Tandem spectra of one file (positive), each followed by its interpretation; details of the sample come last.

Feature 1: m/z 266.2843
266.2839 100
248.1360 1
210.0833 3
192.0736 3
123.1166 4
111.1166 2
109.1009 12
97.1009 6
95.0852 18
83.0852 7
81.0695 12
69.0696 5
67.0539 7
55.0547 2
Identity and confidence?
Ion formula C18H36N+; adduct and structure open. Observed at 13.4 min.
Peak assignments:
  55.0547 = C4H7+
  67.0539 = C5H7+
  69.0696 = C5H9+
  81.0695 = C6H9+
  83.0852 = C6H11+
  95.0852 = C7H11+
  97.1009 = C7H13+
  109.1009 = C8H13+
  111.1166 = C8H15+
  123.1166 = C9H15+
  266.2839 = C18H36N+ precursor

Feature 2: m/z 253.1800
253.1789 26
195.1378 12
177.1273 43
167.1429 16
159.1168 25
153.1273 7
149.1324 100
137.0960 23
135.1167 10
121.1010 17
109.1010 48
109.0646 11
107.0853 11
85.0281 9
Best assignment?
C15H25O3+; most likely C15H24O3 as [M+H]+. No structure assigned. Observed at 13.4 min.
Peak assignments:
  85.0281 = C4H5O2+
  107.0853 = C8H11+
  109.0646 = C7H9O+
  109.1010 = C8H13+
  121.1010 = C9H13+
  135.1167 = C10H15+
  137.0960 = C9H13O+
  149.1324 = C11H17+
  153.1273 = C10H17O+
  159.1168 = C12H15+ (C3H10O3 lost)
  167.1429 = C11H19O+ (C4H6O2 lost)
  177.1273 = C12H17O+ (C3H8O2 lost)
  195.1378 = C12H19O2+ (C3H6O lost)
  253.1789 = C15H25O3+ precursor

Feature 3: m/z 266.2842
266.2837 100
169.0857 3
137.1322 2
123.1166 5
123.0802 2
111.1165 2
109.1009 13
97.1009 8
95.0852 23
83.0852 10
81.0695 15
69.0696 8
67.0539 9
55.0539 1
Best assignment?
Ion formula C18H36N+; adduct and structure open. Observed at 13.5 min.
Peak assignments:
  55.0539 = C4H7+
  67.0539 = C5H7+
  69.0696 = C5H9+
  81.0695 = C6H9+
  83.0852 = C6H11+
  95.0852 = C7H11+
  97.1009 = C7H13+
  109.1009 = C8H13+
  111.1165 = C8H15+
  123.1166 = C9H15+
  137.1322 = C10H17+
  266.2837 = C18H36N+ precursor

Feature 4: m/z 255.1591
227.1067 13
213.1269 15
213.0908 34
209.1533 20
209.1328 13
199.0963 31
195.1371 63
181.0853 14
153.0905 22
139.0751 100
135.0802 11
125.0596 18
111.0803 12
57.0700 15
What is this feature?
Ion formula C14H23O4+; adduct and structure open. Observed at 13.5 min.
Peak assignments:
  57.0700 = C4H9+
  111.0803 = C7H11O+
  125.0596 = C7H9O2+
  135.0802 = C9H11O+
  139.0751 = C8H11O2+
  153.0905 = C9H13O2+
  181.0853 = C10H13O3+ (C4H10O lost)
  195.1371 = C12H19O2+ (C2H4O2 lost)
  199.0963 = C10H15O4+ (C4H8 lost)
  209.1533 = C13H21O2+ (CH2O2 lost)

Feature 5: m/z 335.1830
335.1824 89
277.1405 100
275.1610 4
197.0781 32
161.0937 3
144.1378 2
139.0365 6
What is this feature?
C17H28NaO5+; most likely C17H28O5 as [M+Na]+. No structure assigned. Observed at 13.5 min.
Peak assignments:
  139.0365 = C5H8NaO3+
  197.0781 = C8H14NaO4+
  277.1405 = C14H22NaO4+ (C3H6O lost)
  335.1824 = C17H28NaO5+ precursor

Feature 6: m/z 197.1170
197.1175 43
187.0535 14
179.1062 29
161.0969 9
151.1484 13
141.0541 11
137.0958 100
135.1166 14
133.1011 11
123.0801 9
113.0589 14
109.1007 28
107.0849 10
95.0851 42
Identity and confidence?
Ion formula C11H17O3+; adduct and structure open. Observed at 13.5 min.
Peak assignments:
  95.0851 = C7H11+
  107.0849 = C8H11+ (C3H6O3 lost)
  109.1007 = C8H13+ (C3H4O3 lost)
  113.0589 = C6H9O2+ (C5H8O lost)
  123.0801 = C8H11O+ (C3H6O2 lost)
  133.1011 = C10H13+ (CH2O2 + H2O lost)
  135.1166 = C10H15+ (CH2O3 lost)
  137.0958 = C9H13O+ (C2H4O2 lost)
  141.0541 = C7H9O3+ (C4H8 lost)
  179.1062 = C11H15O2+ (H2O lost)
  197.1175 = C11H17O3+ precursor

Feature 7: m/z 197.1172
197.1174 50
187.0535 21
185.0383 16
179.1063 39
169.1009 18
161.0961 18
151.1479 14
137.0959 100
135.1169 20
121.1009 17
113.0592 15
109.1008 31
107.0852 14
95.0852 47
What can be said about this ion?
Ion formula C11H17O3+; adduct and structure open. Observed at 13.6 min.
Peak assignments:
  95.0852 = C7H11+
  107.0852 = C8H11+ (C3H6O3 lost)
  109.1008 = C8H13+ (C3H4O3 lost)
  113.0592 = C6H9O2+ (C5H8O lost)
  121.1009 = C9H13+ (C2H4O3 lost)
  135.1169 = C10H15+ (CH2O3 lost)
  137.0959 = C9H13O+ (C2H4O2 lost)
  161.0961 = C11H13O+ (2 H2O lost)
  179.1063 = C11H15O2+ (H2O lost)
  197.1174 = C11H17O3+ precursor

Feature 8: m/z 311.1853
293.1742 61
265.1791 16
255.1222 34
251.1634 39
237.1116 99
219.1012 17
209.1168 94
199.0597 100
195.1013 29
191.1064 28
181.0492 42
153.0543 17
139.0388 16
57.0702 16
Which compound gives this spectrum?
Ion formula C17H27O5+; adduct and structure open. Observed at 13.6 min.
Peak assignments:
  57.0702 = C4H9+
  139.0388 = C7H7O3+
  153.0543 = C8H9O3+
  181.0492 = C9H9O4+
  191.1064 = C12H15O2+
  195.1013 = C11H15O3+
  199.0597 = C9H11O5+
  209.1168 = C12H17O3+
  237.1116 = C13H17O4+ (C4H10O lost)
  251.1634 = C15H23O3+ (C2H4O2 lost)
  255.1222 = C13H19O5+ (C4H8 lost)
  265.1791 = C16H25O3+ (CH2O2 lost)
  293.1742 = C17H25O4+ (H2O lost)

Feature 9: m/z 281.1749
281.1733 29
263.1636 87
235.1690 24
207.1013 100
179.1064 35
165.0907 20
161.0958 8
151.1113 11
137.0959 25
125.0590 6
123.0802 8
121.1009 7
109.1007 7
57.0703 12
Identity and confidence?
C16H25O4+; most likely C16H24O4 as [M+H]+. No structure assigned. Observed at 13.6 min.
Peak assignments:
  57.0703 = C4H9+
  109.1007 = C8H13+
  121.1009 = C9H13+
  123.0802 = C8H11O+
  125.0590 = C7H9O2+
  137.0959 = C9H13O+
  151.1113 = C10H15O+
  161.0958 = C11H13O+
  165.0907 = C10H13O2+
  179.1064 = C11H15O2+
  207.1013 = C12H15O3+ (C4H10O lost)
  235.1690 = C15H23O2+ (CH2O2 lost)
  263.1636 = C16H23O3+ (H2O lost)
  281.1733 = C16H25O4+ precursor

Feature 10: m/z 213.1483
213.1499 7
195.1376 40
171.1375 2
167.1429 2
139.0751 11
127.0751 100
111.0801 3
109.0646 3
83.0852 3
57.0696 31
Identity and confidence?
Ion formula C12H21O3+; adduct and structure open. Observed at 13.7 min.
Peak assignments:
  57.0696 = C4H9+
  127.0751 = C7H11O2+ (C5H10O lost)
  139.0751 = C8H11O2+ (C4H10O lost)
  195.1376 = C12H19O2+ (H2O lost)
  213.1499 = C12H21O3+ precursor

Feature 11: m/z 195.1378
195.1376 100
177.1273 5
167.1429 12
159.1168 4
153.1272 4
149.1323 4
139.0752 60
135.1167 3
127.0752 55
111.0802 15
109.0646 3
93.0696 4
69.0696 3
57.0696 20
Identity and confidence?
Ion formula C12H19O2+; adduct and structure open. Observed at 13.7 min.
Peak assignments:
  57.0696 = C4H9+
  69.0696 = C5H9+
  93.0696 = C7H9+
  109.0646 = C7H9O+ (C5H10O lost)
  111.0802 = C7H11O+ (C5H8O lost)
  127.0752 = C7H11O2+ (C5H8 lost)
  135.1167 = C10H15+ (C2H4O2 lost)
  139.0752 = C8H11O2+ (C4H8 lost)
  149.1323 = C11H17+ (CH2O2 lost)
  153.1272 = C10H17O+ (C2H2O lost)
  159.1168 = C12H15+ (2 H2O lost)
  167.1429 = C11H19O+ (CO lost)
  177.1273 = C12H17O+ (H2O lost)
  195.1376 = C12H19O2+ precursor

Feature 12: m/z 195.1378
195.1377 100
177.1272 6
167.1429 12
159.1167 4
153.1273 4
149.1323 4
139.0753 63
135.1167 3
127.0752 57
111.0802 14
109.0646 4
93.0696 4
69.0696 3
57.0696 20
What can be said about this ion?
Ion formula C12H19O2+; adduct and structure open. Observed at 13.7 min.
Peak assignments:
  57.0696 = C4H9+
  69.0696 = C5H9+
  93.0696 = C7H9+
  109.0646 = C7H9O+ (C5H10O lost)
  111.0802 = C7H11O+ (C5H8O lost)
  127.0752 = C7H11O2+ (C5H8 lost)
  135.1167 = C10H15+ (C2H4O2 lost)
  139.0753 = C8H11O2+ (C4H8 lost)
  149.1323 = C11H17+ (CH2O2 lost)
  153.1273 = C10H17O+ (C2H2O lost)
  159.1167 = C12H15+ (2 H2O lost)
  167.1429 = C11H19O+ (CO lost)
  177.1272 = C12H17O+ (H2O lost)
  195.1377 = C12H19O2+ precursor

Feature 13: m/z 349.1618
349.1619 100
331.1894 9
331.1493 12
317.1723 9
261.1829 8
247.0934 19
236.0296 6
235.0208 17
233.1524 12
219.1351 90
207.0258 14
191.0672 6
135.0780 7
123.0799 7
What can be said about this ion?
C17H26NaO6+; most likely C17H26O6 as [M+Na]+. No structure assigned. Observed at 13.7 min.
Peak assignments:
  123.0799 = C8H11O+
  135.0780 = C7H12NaO+
  191.0672 = C9H12NaO3+
  207.0258 = C8H8NaO5+
  219.1351 = C12H20NaO2+
  233.1524 = C15H21O2+
  235.0208 = C9H8NaO6+
  247.0934 = C12H16NaO4+
  261.1829 = C15H26NaO2+ (C2O4 lost)
  349.1619 = C17H26NaO6+ precursor

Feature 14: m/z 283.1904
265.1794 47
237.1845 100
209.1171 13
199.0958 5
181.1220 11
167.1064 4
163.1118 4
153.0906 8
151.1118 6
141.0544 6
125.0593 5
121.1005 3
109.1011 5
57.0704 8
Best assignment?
Level 3: related to the [M+H]+ ion of 3,4-Dimethyl-5-pentyl-2-furanpropanoic acid, CCCCCc1oc(CCC(=O)O)c(C)c1C, with +C2H4O (+44.0262 Da). That gives C16H26O4 ([M+H]+). The formula is firmer than the structure. Observed at 13.9 min.
Peak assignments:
  57.0704 = C4H9+
  109.1011 = C8H13+
  151.1118 = C10H15O+
  153.0906 = C9H13O2+
  163.1118 = C11H15O+
  167.1064 = C10H15O2+
  181.1220 = C11H17O2+
  209.1171 = C12H17O3+ (C4H10O lost)
  237.1845 = C15H25O2+ (CH2O2 lost)
  265.1794 = C16H25O3+ (H2O lost)

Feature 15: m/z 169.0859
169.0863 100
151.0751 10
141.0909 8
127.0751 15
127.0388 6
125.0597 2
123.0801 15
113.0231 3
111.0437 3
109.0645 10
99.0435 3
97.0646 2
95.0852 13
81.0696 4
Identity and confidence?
Ion formula C9H13O3+; adduct and structure open. Observed at 13.9 min.
Peak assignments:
  81.0696 = C6H9+ (C3H4O3 lost)
  95.0852 = C7H11+ (C2H2O3 lost)
  97.0646 = C6H9O+ (C3H4O2 lost)
  99.0435 = C5H7O2+ (C4H6O lost)
  109.0645 = C7H9O+ (C2H4O2 lost)
  111.0437 = C6H7O2+ (C3H6O lost)
  113.0231 = C5H5O3+ (C4H8 lost)
  123.0801 = C8H11O+ (CH2O2 lost)
  125.0597 = C7H9O2+ (C2H4O lost)
  127.0388 = C6H7O3+ (C3H6 lost)
  127.0751 = C7H11O2+ (C2H2O lost)
  141.0909 = C8H13O2+ (CO lost)
  151.0751 = C9H11O2+ (H2O lost)
  169.0863 = C9H13O3+ precursor

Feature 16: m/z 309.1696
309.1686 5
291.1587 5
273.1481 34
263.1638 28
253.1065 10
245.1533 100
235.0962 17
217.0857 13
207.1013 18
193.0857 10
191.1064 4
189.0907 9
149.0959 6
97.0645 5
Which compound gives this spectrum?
Ion formula C17H25O5+; adduct and structure open. Observed at 13.9 min.
Peak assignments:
  97.0645 = C6H9O+
  149.0959 = C10H13O+
  189.0907 = C12H13O2+
  191.1064 = C12H15O2+
  193.0857 = C11H13O3+
  207.1013 = C12H15O3+
  235.0962 = C13H15O4+ (C4H10O lost)
  245.1533 = C16H21O2+ (CH2O2 + H2O lost)
  253.1065 = C13H17O5+ (C4H8 lost)
  263.1638 = C16H23O3+ (CH2O2 lost)
  273.1481 = C17H21O3+ (2 H2O lost)
  291.1587 = C17H23O4+ (H2O lost)
  309.1686 = C17H25O5+ precursor

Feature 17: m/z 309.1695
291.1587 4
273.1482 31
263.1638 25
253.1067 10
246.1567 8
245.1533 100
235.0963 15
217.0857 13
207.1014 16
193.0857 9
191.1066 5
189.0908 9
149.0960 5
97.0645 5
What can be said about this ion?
Ion formula C17H25O5+; adduct and structure open. Observed at 13.9 min.
Peak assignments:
  97.0645 = C6H9O+
  149.0960 = C10H13O+
  189.0908 = C12H13O2+
  191.1066 = C12H15O2+
  193.0857 = C11H13O3+
  207.1014 = C12H15O3+
  235.0963 = C13H15O4+ (C4H10O lost)
  245.1533 = C16H21O2+ (CH2O2 + H2O lost)
  253.1067 = C13H17O5+ (C4H8 lost)
  263.1638 = C16H23O3+ (CH2O2 lost)
  273.1482 = C17H21O3+ (2 H2O lost)
  291.1587 = C17H23O4+ (H2O lost)

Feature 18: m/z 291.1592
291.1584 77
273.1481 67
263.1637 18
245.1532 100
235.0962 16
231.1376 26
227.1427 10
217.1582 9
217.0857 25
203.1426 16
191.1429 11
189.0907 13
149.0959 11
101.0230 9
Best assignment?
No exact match. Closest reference: Terrecyclic Acid, C=C1C(=O)CC2C3CCC(C(=O)O)C12CC3(C)C ([M+H]+ 249.1485), shifted by +42.0106 (+C2H2O). Likely C17H22O4, observed as [M+H]+. Suggests an acetyl group added. The formula is firmer than the structure. Observed at 13.9 min.
Peak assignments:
  149.0959 = C10H13O+
  189.0907 = C12H13O2+
  203.1426 = C14H19O+ (C3H4O3 lost)
  217.0857 = C13H13O3+ (C4H10O lost)
  217.1582 = C15H21O+ (C2H2O3 lost)
  227.1427 = C16H19O+ (CH2O2 + H2O lost)
  231.1376 = C15H19O2+ (C2H4O2 lost)
  235.0962 = C13H15O4+ (C4H8 lost)
  245.1532 = C16H21O2+ (CH2O2 lost)
  263.1637 = C16H23O3+ (CO lost)
  273.1481 = C17H21O3+ (H2O lost)
  291.1584 = C17H23O4+ precursor

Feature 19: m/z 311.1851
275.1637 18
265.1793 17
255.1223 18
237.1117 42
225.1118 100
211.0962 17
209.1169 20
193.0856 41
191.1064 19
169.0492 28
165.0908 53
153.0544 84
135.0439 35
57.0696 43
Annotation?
Ion formula C17H27O5+; adduct and structure open. Observed at 14.0 min.
Peak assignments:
  57.0696 = C4H9+
  135.0439 = C8H7O2+
  153.0544 = C8H9O3+
  165.0908 = C10H13O2+
  169.0492 = C8H9O4+
  191.1064 = C12H15O2+
  193.0856 = C11H13O3+
  209.1169 = C12H17O3+
  211.0962 = C11H15O4+
  225.1118 = C12H17O4+ (C5H10O lost)
  237.1117 = C13H17O4+ (C4H10O lost)
  255.1223 = C13H19O5+ (C4H8 lost)
  265.1793 = C16H25O3+ (CH2O2 lost)
  275.1637 = C17H23O3+ (2 H2O lost)

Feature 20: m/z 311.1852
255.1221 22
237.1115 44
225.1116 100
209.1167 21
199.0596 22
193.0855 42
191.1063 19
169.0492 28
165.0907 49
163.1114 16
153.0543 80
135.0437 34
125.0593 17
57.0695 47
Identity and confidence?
Ion formula C17H27O5+; adduct and structure open. Observed at 14.0 min.
Peak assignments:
  57.0695 = C4H9+
  125.0593 = C7H9O2+
  135.0437 = C8H7O2+
  153.0543 = C8H9O3+
  163.1114 = C11H15O+
  165.0907 = C10H13O2+
  169.0492 = C8H9O4+
  191.1063 = C12H15O2+
  193.0855 = C11H13O3+
  199.0596 = C9H11O5+
  209.1167 = C12H17O3+
  225.1116 = C12H17O4+ (C5H10O lost)
  237.1115 = C13H17O4+ (C4H10O lost)
  255.1221 = C13H19O5+ (C4H8 lost)

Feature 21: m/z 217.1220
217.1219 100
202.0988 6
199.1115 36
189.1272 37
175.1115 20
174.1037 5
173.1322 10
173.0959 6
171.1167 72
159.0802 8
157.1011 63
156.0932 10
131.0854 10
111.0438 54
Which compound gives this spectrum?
Ion formula C14H17O2+; adduct and structure open. Observed at 14.0 min.
Peak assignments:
  111.0438 = C6H7O2+
  131.0854 = C10H11+ (C4H6O2 lost)
  156.0932 = C12H12+•
  157.1011 = C12H13+ (C2H4O2 lost)
  159.0802 = C11H11O+ (C3H6O lost)
  171.1167 = C13H15+ (CH2O2 lost)
  173.0959 = C12H13O+ (C2H4O lost)
  173.1322 = C13H17+ (CO2 lost)
  175.1115 = C12H15O+ (C2H2O lost)
  189.1272 = C13H17O+ (CO lost)
  199.1115 = C14H15O+ (H2O lost)
  217.1219 = C14H17O2+ precursor

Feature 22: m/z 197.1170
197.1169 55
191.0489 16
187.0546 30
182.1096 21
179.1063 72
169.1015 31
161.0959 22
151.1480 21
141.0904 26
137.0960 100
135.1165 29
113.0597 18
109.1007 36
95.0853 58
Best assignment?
Ion formula C11H17O3+; adduct and structure open. Observed at 14.0 min.
Peak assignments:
  95.0853 = C7H11+
  109.1007 = C8H13+ (C3H4O3 lost)
  113.0597 = C6H9O2+ (C5H8O lost)
  135.1165 = C10H15+ (CH2O3 lost)
  137.0960 = C9H13O+ (C2H4O2 lost)
  141.0904 = C8H13O2+ (C3H4O lost)
  161.0959 = C11H13O+ (2 H2O lost)
  179.1063 = C11H15O2+ (H2O lost)
  197.1169 = C11H17O3+ precursor

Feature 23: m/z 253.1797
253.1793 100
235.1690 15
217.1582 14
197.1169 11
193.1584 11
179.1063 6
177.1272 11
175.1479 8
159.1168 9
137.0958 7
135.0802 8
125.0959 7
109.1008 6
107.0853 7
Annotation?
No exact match. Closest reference: 5-hydroxyculmorin, CC1(C)C(O)CCC2(C)C3C(O)CC2(C)C(O)C31 ([M+H-H2O]+ 237.1849), shifted by +15.9949 (+O). That gives C15H25O3+. Reads as an extra oxygen (hydroxylated or oxidized form). The formula is firmer than the structure. Observed at 14.1 min.
Peak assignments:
  107.0853 = C8H11+
  109.1008 = C8H13+
  125.0959 = C8H13O+
  135.0802 = C9H11O+
  137.0958 = C9H13O+
  159.1168 = C12H15+ (C3H10O3 lost)
  175.1479 = C13H19+ (C2H6O3 lost)
  177.1272 = C12H17O+ (C3H8O2 lost)
  179.1063 = C11H15O2+ (C4H10O lost)
  193.1584 = C13H21O+ (C2H4O2 lost)
  217.1582 = C15H21O+ (2 H2O lost)
  235.1690 = C15H23O2+ (H2O lost)
  253.1793 = C15H25O3+ precursor

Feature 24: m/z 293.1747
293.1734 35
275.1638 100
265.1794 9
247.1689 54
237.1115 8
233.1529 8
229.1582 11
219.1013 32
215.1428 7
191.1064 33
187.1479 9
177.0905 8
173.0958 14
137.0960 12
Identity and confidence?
Ion formula C17H25O4+; adduct and structure open. Observed at 14.1 min.
Peak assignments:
  137.0960 = C9H13O+
  173.0958 = C12H13O+
  177.0905 = C11H13O2+
  187.1479 = C14H19+
  191.1064 = C12H15O2+
  215.1428 = C15H19O+ (C2H6O3 lost)
  219.1013 = C13H15O3+ (C4H10O lost)
  229.1582 = C16H21O+ (CH2O2 + H2O lost)
  233.1529 = C15H21O2+ (C2H4O2 lost)
  237.1115 = C13H17O4+ (C4H8 lost)
  247.1689 = C16H23O2+ (CH2O2 lost)
  265.1794 = C16H25O3+ (CO lost)
  275.1638 = C17H23O3+ (H2O lost)
  293.1734 = C17H25O4+ precursor

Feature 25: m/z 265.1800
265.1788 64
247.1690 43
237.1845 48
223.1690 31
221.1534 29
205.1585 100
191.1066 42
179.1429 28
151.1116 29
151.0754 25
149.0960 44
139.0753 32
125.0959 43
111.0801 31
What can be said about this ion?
Ion formula C16H25O3+; adduct and structure open. Observed at 14.2 min.
Peak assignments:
  111.0801 = C7H11O+
  125.0959 = C8H13O+
  139.0753 = C8H11O2+
  149.0960 = C10H13O+
  151.0754 = C9H11O2+
  151.1116 = C10H15O+
  179.1429 = C12H19O+ (C4H6O2 lost)
  191.1066 = C12H15O2+ (C4H10O lost)
  205.1585 = C14H21O+ (C2H4O2 lost)
  221.1534 = C14H21O2+ (C2H4O lost)
  223.1690 = C14H23O2+ (C2H2O lost)
  237.1845 = C15H25O2+ (CO lost)
  247.1690 = C16H23O2+ (H2O lost)
  265.1788 = C16H25O3+ precursor

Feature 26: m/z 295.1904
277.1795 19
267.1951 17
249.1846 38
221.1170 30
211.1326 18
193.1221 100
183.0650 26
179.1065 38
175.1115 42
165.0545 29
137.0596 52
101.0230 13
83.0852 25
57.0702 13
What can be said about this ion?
Ion formula C17H27O4+; adduct and structure open. Observed at 14.3 min.
Peak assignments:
  57.0702 = C4H9+
  83.0852 = C6H11+
  101.0230 = C4H5O3+
  137.0596 = C8H9O2+
  165.0545 = C9H9O3+
  175.1115 = C12H15O+
  179.1065 = C11H15O2+
  183.0650 = C9H11O4+
  193.1221 = C12H17O2+
  211.1326 = C12H19O3+ (C5H8O lost)
  221.1170 = C13H17O3+ (C4H10O lost)
  249.1846 = C16H25O2+ (CH2O2 lost)
  267.1951 = C16H27O3+ (CO lost)
  277.1795 = C17H25O3+ (H2O lost)

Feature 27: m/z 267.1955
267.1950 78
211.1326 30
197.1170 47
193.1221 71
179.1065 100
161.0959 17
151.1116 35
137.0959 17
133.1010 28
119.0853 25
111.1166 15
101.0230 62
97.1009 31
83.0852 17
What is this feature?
Ion formula C16H27O3+; adduct and structure open. Observed at 14.3 min.
Peak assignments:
  83.0852 = C6H11+
  97.1009 = C7H13+
  101.0230 = C4H5O3+
  111.1166 = C8H15+
  119.0853 = C9H11+
  133.1010 = C10H13+
  137.0959 = C9H13O+
  151.1116 = C10H15O+
  179.1065 = C11H15O2+ (C5H12O lost)
  193.1221 = C12H17O2+ (C4H10O lost)
  197.1170 = C11H17O3+ (C5H10 lost)
  211.1326 = C12H19O3+ (C4H8 lost)
  267.1950 = C16H27O3+ precursor

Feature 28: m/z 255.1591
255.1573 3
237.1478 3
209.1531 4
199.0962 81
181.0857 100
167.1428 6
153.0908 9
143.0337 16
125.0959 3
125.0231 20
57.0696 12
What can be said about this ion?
Ion formula C14H23O4+; adduct and structure open. Observed at 14.3 min.
Peak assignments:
  57.0696 = C4H9+
  125.0231 = C6H5O3+
  143.0337 = C6H7O4+
  153.0908 = C9H13O2+
  167.1428 = C11H19O+ (C3H4O3 lost)
  181.0857 = C10H13O3+ (C4H10O lost)
  199.0962 = C10H15O4+ (C4H8 lost)
  255.1573 = C14H23O4+ precursor

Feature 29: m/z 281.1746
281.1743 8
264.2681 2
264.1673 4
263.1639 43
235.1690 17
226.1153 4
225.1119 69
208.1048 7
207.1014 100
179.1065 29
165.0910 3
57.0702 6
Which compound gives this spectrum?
Ion formula C16H25O4+; adduct and structure open. Observed at 14.4 min.
Peak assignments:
  57.0702 = C4H9+
  179.1065 = C11H15O2+
  207.1014 = C12H15O3+ (C4H10O lost)
  225.1119 = C12H17O4+ (C4H8 lost)
  235.1690 = C15H23O2+ (CH2O2 lost)
  263.1639 = C16H23O3+ (H2O lost)
  281.1743 = C16H25O4+ precursor

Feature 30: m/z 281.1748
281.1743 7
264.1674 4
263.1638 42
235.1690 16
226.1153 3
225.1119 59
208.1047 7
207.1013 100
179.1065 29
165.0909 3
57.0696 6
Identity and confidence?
Ion formula C16H25O4+; adduct and structure open. Observed at 14.4 min.
Peak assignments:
  57.0696 = C4H9+
  179.1065 = C11H15O2+
  207.1013 = C12H15O3+ (C4H10O lost)
  225.1119 = C12H17O4+ (C4H8 lost)
  235.1690 = C15H23O2+ (CH2O2 lost)
  263.1638 = C16H23O3+ (H2O lost)
  281.1743 = C16H25O4+ precursor

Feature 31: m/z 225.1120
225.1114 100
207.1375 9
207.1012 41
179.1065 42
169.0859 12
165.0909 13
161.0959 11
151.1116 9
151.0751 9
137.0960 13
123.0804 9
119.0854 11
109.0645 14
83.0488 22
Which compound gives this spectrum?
Ion formula C12H17O4+; adduct and structure open. Observed at 14.4 min.
Peak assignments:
  83.0488 = C5H7O+
  109.0645 = C7H9O+
  119.0854 = C9H11+
  123.0804 = C8H11O+
  137.0960 = C9H13O+ (C3H4O3 lost)
  151.0751 = C9H11O2+ (C3H6O2 lost)
  151.1116 = C10H15O+ (C2H2O3 lost)
  161.0959 = C11H13O+ (CH2O2 + H2O lost)
  165.0909 = C10H13O2+ (C2H4O2 lost)
  169.0859 = C9H13O3+ (C3H4O lost)
  179.1065 = C11H15O2+ (CH2O2 lost)
  207.1012 = C12H15O3+ (H2O lost)
  225.1114 = C12H17O4+ precursor

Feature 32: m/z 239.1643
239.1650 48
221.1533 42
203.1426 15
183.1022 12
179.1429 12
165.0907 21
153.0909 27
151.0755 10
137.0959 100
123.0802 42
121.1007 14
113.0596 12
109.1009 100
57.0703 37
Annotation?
C14H23O3+; most likely C14H22O3 as [M+H]+. No structure assigned. Observed at 14.4 min.
Peak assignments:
  57.0703 = C4H9+
  109.1009 = C8H13+
  113.0596 = C6H9O2+
  121.1007 = C9H13+
  123.0802 = C8H11O+
  137.0959 = C9H13O+
  151.0755 = C9H11O2+ (C5H12O lost)
  153.0909 = C9H13O2+ (C5H10O lost)
  165.0907 = C10H13O2+ (C4H10O lost)
  179.1429 = C12H19O+ (C2H4O2 lost)
  203.1426 = C14H19O+ (2 H2O lost)
  221.1533 = C14H21O2+ (H2O lost)
  239.1650 = C14H23O3+ precursor

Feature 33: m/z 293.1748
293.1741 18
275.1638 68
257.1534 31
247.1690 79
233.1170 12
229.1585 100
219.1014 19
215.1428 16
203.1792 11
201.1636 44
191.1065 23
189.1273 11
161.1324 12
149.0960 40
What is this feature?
C17H25O4+; most likely C17H24O4 as [M+H]+. No structure assigned. Observed at 14.5 min.
Peak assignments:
  149.0960 = C10H13O+
  161.1324 = C12H17+
  189.1273 = C13H17O+
  191.1065 = C12H15O2+
  201.1636 = C15H21+ (C2H4O4 lost)
  203.1792 = C15H23+ (C2H2O4 lost)
  215.1428 = C15H19O+ (C2H6O3 lost)
  219.1014 = C13H15O3+ (C4H10O lost)
  229.1585 = C16H21O+ (CH2O2 + H2O lost)
  233.1170 = C14H17O3+ (C3H8O lost)
  247.1690 = C16H23O2+ (CH2O2 lost)
  257.1534 = C17H21O2+ (2 H2O lost)
  275.1638 = C17H23O3+ (H2O lost)
  293.1741 = C17H25O4+ precursor

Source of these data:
Acquired on: LTQ Orbitrap Elite
Run type: blank
Dataset: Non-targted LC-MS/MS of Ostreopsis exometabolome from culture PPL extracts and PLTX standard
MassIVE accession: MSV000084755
